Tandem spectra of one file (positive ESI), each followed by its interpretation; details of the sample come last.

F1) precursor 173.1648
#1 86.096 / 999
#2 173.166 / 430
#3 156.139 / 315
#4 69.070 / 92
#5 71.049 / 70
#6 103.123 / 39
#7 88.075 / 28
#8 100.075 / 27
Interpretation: C9H20N2O, [M+H]+, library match (level 2). SMILES CCCC(=O)NCCCCCN. Retention time: 898 s.

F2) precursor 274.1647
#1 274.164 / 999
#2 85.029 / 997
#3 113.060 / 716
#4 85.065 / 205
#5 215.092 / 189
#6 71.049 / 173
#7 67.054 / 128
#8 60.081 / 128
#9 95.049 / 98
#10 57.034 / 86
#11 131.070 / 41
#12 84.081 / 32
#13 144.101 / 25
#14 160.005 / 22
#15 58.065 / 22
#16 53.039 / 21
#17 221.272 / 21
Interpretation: Level 3: CAR 6:1;O | C13H23NO5 | [M+H]+. Retention time: 473 s.

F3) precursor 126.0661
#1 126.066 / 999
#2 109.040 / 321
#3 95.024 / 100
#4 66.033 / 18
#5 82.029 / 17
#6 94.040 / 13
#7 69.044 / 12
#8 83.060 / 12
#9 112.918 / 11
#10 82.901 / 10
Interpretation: 2-methoxypyrimidin-4-amine, C5H7N3O, [M+H]+, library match (level 2). SMILES COc1nccc(N)n1 The isomer 3-Methyl-cytosine (Cn1c(=N)cc[nH]c1=O) fits about as well. Belongs to Organoheterocyclic compounds / Diazines. Retention time: 585 s.

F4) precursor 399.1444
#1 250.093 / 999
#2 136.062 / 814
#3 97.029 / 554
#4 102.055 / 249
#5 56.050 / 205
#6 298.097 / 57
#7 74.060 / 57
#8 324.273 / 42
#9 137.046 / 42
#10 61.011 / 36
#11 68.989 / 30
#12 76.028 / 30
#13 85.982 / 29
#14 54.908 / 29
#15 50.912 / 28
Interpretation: Peaks explained: 250.093 C10H12N5O3+, 136.062 C5H6N5+. [M+H]+ of S-adenosyl-L-methionine (C15H22N6O5S); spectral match. C[S+](CCC(N)C(=O)[O-])CC1OC(n2cnc3c(N)ncnc32)C(O)C1O. (5-deoxyribonucleosides). Retention time: 765 s.

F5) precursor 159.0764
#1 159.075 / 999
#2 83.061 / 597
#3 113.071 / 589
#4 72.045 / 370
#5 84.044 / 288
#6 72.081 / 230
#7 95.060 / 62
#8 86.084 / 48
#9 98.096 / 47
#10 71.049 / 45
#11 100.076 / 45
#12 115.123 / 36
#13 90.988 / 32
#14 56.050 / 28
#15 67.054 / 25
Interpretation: C6H10N2O3, [M+H]+: 5-hydroxyectoine or an isomer (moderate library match). CC1=NC(C(=O)O)C(O)CN1. (Carboxylic acids and derivatives). Retention time: 711 s.

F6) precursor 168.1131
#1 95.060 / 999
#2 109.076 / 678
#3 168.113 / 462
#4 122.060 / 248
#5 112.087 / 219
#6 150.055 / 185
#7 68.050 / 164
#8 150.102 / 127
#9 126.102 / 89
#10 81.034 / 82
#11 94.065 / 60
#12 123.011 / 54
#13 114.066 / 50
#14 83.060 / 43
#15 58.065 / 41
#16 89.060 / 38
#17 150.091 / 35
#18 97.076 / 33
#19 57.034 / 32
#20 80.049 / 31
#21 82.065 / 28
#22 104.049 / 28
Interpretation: C8H13N3O, [M+H]+: CCC(=O)NCCc1c[nH]cn1 or an isomer (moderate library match). Retention time: 337 s.

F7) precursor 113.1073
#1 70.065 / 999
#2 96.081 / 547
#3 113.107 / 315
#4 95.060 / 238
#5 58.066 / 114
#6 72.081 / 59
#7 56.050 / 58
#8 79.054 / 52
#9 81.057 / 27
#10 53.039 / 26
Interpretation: Unknown. Retention time: 304 s.

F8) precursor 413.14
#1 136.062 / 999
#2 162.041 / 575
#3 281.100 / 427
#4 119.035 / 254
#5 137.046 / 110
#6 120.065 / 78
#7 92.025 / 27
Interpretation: Level 3: C15H20N6O8 | [M+H]+ | N6-Threonylcarbamoyladenosine or isomer | CC(O)C(NC(=O)Nc1ncnc2c1ncn2C1OC(CO)C(O)C1O)C(=O)O. Class: Purine nucleosides. Retention time: 558 s.

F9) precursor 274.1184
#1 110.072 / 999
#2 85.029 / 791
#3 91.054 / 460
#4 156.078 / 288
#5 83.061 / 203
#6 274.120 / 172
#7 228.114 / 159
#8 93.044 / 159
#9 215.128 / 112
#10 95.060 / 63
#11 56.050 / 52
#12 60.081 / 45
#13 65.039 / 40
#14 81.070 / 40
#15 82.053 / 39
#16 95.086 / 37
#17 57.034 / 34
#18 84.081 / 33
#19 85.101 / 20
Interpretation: Fragment formulas: 110.072 C5H8N3+, 91.054 C7H7+. [M+H]+ of C14H15N3O3; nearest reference OC(=O)C(Cc1cnc[nH]1)NC(=O)Cc1ccccc1, or a close isomer. Retention time: 270 s.

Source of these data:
Source: Homo sapiens
Instrument: Q Exactive
Study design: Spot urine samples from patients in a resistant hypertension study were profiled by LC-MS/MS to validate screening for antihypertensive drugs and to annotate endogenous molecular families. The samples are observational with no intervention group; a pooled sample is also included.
Run details: method: pHILIC, Q Exactive, positive mode MS/MS; material: urine; clinical group: resistant hypertension patients; smoking: Smoker; extract: chloroform/methanol/water (1:3:1)
Study: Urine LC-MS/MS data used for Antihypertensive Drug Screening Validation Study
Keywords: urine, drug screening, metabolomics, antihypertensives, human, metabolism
